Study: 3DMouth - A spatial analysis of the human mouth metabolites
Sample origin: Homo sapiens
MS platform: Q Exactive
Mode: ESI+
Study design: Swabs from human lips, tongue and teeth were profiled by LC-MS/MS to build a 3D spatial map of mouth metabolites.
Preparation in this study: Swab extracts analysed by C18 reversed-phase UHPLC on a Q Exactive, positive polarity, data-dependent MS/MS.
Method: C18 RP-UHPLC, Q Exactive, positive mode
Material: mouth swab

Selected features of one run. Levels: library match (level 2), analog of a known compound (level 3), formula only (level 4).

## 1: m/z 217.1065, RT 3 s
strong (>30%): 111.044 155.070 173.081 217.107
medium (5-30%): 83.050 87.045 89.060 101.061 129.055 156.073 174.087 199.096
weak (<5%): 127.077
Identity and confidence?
Ion formula C10H17O5+; adduct and structure open. Confidence 0.99.
Peaks:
  m/z 83.050 C5H7O+
  m/z 89.060 C4H9O2+
  m/z 111.044 C6H7O2+
  m/z 129.055 C6H9O3+
  m/z 173.081 C8H13O4+
  m/z 199.096 C10H15O4+
  m/z 217.107 C10H17O5+ (precursor)

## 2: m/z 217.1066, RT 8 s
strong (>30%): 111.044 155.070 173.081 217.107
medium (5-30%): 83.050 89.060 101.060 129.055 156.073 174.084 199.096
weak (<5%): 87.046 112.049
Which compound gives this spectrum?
Ion formula C10H17O5+; adduct and structure open. Confidence 0.99.
Peaks:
  m/z 83.050 C5H7O+
  m/z 89.060 C4H9O2+
  m/z 101.060 C5H9O2+
  m/z 111.044 C6H7O2+
  m/z 129.055 C6H9O3+
  m/z 173.081 C8H13O4+
  m/z 199.096 C10H15O4+
  m/z 217.107 C10H17O5+ (precursor)

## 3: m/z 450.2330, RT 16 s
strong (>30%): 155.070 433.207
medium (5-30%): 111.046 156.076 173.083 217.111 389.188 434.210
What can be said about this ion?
Ion formula C20H36NO10+; adduct and structure open. Class: Carboxylic acids and derivatives. Confidence 0.99.
Peaks:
  m/z 173.083 C11H11NO+•
  m/z 217.111 C13H15NO2+•
  m/z 433.207 C20H33O10+

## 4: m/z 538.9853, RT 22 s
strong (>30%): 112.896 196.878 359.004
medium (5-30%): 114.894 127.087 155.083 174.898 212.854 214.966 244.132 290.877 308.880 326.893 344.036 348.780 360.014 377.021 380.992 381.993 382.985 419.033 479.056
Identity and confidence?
Not annotated.

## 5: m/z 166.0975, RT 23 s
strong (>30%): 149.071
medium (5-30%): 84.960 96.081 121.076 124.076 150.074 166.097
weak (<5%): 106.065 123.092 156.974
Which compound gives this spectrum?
C8H12N3O+; most likely C8H11N3O as [M+H]+. No structure assigned. Confidence 0.97.
Candidates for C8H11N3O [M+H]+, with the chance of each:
  (3-amino-4-methylphenyl)urea, Cc1ccc(NC(N)=O)cc1N: 0.17
  (5-amino-2-methylphenyl)urea, Cc1ccc(N)cc1NC(N)=O: 0.03
  none of these: 0.80
Peaks:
  m/z 96.081 C6H10N+
  m/z 106.065 C7H8N+
  m/z 121.076 C7H9N2+
  m/z 123.092 C7H11N2+
  m/z 124.076 C7H10NO+
  m/z 149.071 C8H9N2O+
  m/z 166.097 C8H12N3O+ (precursor)

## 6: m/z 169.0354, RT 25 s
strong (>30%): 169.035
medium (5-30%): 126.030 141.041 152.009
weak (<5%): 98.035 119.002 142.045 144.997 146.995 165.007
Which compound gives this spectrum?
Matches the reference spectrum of Uric acid. Formula C5H4N4O3, ion [M+H]+, structure O=c1[nH]c(=O)c2[nH]c(=O)[nH]c2[nH]1. Compound class: Organoheterocyclic compounds / Imidazopyrimidines.
Peaks:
  m/z 98.035 C3H4N3O+
  m/z 126.030 C4H4N3O2+
  m/z 141.041 C4H5N4O2+
  m/z 169.035 C5H5N4O3+ (precursor)

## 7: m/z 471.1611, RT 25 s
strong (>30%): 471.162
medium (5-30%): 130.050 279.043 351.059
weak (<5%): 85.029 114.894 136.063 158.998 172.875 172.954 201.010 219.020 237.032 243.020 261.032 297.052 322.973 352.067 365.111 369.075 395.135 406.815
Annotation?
No annotation.

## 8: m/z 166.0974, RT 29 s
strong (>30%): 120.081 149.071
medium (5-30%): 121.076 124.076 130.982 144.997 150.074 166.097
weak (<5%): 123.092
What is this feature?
C8H12N3O+; most likely C8H11N3O as [M+H]+. No structure assigned. Confidence 0.84.
Candidates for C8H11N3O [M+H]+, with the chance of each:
  (3-amino-4-methylphenyl)urea, Cc1ccc(NC(N)=O)cc1N: 0.25
  (5-amino-2-methylphenyl)urea, Cc1ccc(N)cc1NC(N)=O: 0.11
  (3-amino-2-methylphenyl)urea, Cc1c(N)cccc1NC(N)=O: 0.03
  none of these: 0.61
Peaks:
  m/z 121.076 C7H9N2+
  m/z 123.092 C7H11N2+
  m/z 124.076 C7H10NO+
  m/z 149.071 C8H9N2O+
  m/z 166.097 C8H12N3O+ (precursor)

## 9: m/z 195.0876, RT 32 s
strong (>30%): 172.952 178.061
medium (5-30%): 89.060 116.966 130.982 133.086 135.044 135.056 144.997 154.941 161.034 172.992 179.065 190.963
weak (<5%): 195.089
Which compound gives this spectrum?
Ion formula C8H11N4O2+; adduct and structure open. Confidence 1.00.
Candidates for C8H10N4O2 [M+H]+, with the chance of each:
  [3-(carbamoylamino)phenyl]urea, NC(=O)Nc1cccc(NC(N)=O)c1: 0.38
  3-(2-carbamoylhydrazinyl)benzamide, NC(=O)NNc1cccc(C(N)=O)c1: 0.04
  none of these: 0.58
Peaks:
  m/z 135.056 C7H7N2O+
  m/z 178.061 C8H8N3O2+
  m/z 195.089 C8H11N4O2+ (precursor)

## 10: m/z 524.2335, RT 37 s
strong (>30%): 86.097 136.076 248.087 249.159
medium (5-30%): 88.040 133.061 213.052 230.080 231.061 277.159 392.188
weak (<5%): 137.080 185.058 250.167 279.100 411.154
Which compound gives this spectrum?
C23H34N5O9+; most likely C23H33N5O9 as [M+H]+. No structure assigned. Class: Polypeptides. Confidence 0.99.
Peaks:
  m/z 86.097 C5H12N+
  m/z 88.040 C3H6NO2+
  m/z 133.061 C4H9N2O3+
  m/z 136.076 C8H10NO+
  m/z 213.052 C8H9N2O5+
  m/z 231.061 C8H11N2O6+
  m/z 248.087 C8H14N3O6+
  m/z 249.159 C14H21N2O2+
  m/z 277.159 C20H21O+

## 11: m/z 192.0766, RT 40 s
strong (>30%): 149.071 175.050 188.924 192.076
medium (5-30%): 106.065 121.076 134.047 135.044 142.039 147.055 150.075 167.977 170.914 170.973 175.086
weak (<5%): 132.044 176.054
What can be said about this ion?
C9H10N3O2+; most likely C9H9N3O2 as [M+H]+. No structure assigned. Confidence 0.91.
Peaks:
  m/z 106.065 C7H8N+
  m/z 121.076 C7H9N2+
  m/z 132.044 C8H6NO+
  m/z 134.047 C7H6N2O+•
  m/z 135.044 C8H7O2+
  m/z 147.055 C8H7N2O+
  m/z 149.071 C8H9N2O+
  m/z 175.050 C9H7N2O2+
  m/z 192.076 C9H10N3O2+ (precursor)

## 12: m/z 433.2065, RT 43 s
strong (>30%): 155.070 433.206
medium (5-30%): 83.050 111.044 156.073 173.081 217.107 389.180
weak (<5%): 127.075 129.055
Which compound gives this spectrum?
Ion formula C20H33O10+; adduct and structure open. Class: Carboxylic acids and derivatives. Confidence 0.94.
Peaks:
  m/z 83.050 C5H7O+
  m/z 111.044 C6H7O2+
  m/z 127.075 C7H11O2+
  m/z 129.055 C6H9O3+
  m/z 173.081 C8H13O4+
  m/z 217.107 C10H17O5+
  m/z 389.180 C18H29O9+
  m/z 433.206 C20H33O10+ (precursor)

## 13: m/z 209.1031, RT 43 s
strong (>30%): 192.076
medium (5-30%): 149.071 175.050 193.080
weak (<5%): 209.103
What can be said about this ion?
Ion formula C9H13N4O2+; adduct and structure open. Confidence 1.00.
Peaks:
  m/z 149.071 C8H9N2O+
  m/z 192.076 C9H10N3O2+
  m/z 209.103 C9H13N4O2+ (precursor)

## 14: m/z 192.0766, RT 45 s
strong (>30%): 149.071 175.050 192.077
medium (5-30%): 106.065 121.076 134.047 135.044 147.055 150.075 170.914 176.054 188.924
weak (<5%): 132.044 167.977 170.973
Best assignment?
Ion formula C9H10N3O2+; adduct and structure open. Confidence 1.00.
Peaks:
  m/z 106.065 C7H8N+
  m/z 121.076 C7H9N2+
  m/z 132.044 C8H6NO+
  m/z 134.047 C7H6N2O+•
  m/z 135.044 C8H7O2+
  m/z 147.055 C8H7N2O+
  m/z 149.071 C8H9N2O+
  m/z 175.050 C9H7N2O2+
  m/z 192.077 C9H10N3O2+ (precursor)

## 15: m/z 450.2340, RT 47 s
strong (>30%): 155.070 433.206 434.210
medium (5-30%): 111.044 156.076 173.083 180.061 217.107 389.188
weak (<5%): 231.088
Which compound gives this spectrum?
Ion formula C20H36NO10+; adduct and structure open. Class: Carboxylic acids and derivatives. Confidence 0.99.
Peaks:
  m/z 111.044 C6H7O2+
  m/z 173.083 C11H11NO+•
  m/z 217.107 C10H17O5+
  m/z 231.088 C10H15O6+
  m/z 433.206 C20H33O10+

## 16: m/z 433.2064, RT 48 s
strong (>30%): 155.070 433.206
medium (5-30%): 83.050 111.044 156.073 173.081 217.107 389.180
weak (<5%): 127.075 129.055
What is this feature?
Ion formula C20H33O10+; adduct and structure open. Class: Carboxylic acids and derivatives. Confidence 0.94.
Peaks:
  m/z 83.050 C5H7O+
  m/z 111.044 C6H7O2+
  m/z 127.075 C7H11O2+
  m/z 129.055 C6H9O3+
  m/z 173.081 C8H13O4+
  m/z 217.107 C10H17O5+
  m/z 389.180 C18H29O9+
  m/z 433.206 C20H33O10+ (precursor)

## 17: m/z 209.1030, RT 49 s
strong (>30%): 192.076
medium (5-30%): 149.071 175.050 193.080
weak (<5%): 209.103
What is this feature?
Ion formula C9H13N4O2+; adduct and structure open. Confidence 1.00.
Peaks:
  m/z 149.071 C8H9N2O+
  m/z 192.076 C9H10N3O2+
  m/z 209.103 C9H13N4O2+ (precursor)

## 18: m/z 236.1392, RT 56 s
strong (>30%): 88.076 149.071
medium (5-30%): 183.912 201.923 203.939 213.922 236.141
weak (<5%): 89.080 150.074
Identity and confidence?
C12H18N3O2+; most likely C12H17N3O2 as [M+H]+. No structure assigned. Confidence 0.96.
Candidates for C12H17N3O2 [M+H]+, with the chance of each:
  N-(3-amino-4-methylphenyl)morpholine-4-carboxamide, Cc1ccc(NC(=O)N2CCOCC2)cc1N: 0.23
  N-(5-amino-2-methylphenyl)morpholine-4-carboxamide, Cc1ccc(N)cc1NC(=O)N1CCOCC1: 0.05
  none of these: 0.72
Peaks:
  m/z 88.076 C4H10NO+
  m/z 149.071 C8H9N2O+
  m/z 236.141 C12H18N3O2+ (precursor)

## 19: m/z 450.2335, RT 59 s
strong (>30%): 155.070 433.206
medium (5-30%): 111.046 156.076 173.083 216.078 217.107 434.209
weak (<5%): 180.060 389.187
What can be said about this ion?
Ion formula C20H36NO10+; adduct and structure open. Class: Carboxylic acids and derivatives. Confidence 0.99.
Peaks:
  m/z 173.083 C11H11NO+•
  m/z 217.107 C10H17O5+
  m/z 433.206 C20H33O10+

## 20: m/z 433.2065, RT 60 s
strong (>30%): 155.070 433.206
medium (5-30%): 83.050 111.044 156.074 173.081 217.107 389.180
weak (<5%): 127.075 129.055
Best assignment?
Ion formula C20H33O10+; adduct and structure open. Class: Carboxylic acids and derivatives. Confidence 0.94.
Peaks:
  m/z 83.050 C5H7O+
  m/z 111.044 C6H7O2+
  m/z 127.075 C7H11O2+
  m/z 129.055 C6H9O3+
  m/z 173.081 C8H13O4+
  m/z 217.107 C10H17O5+
  m/z 389.180 C18H29O9+
  m/z 433.206 C20H33O10+ (precursor)
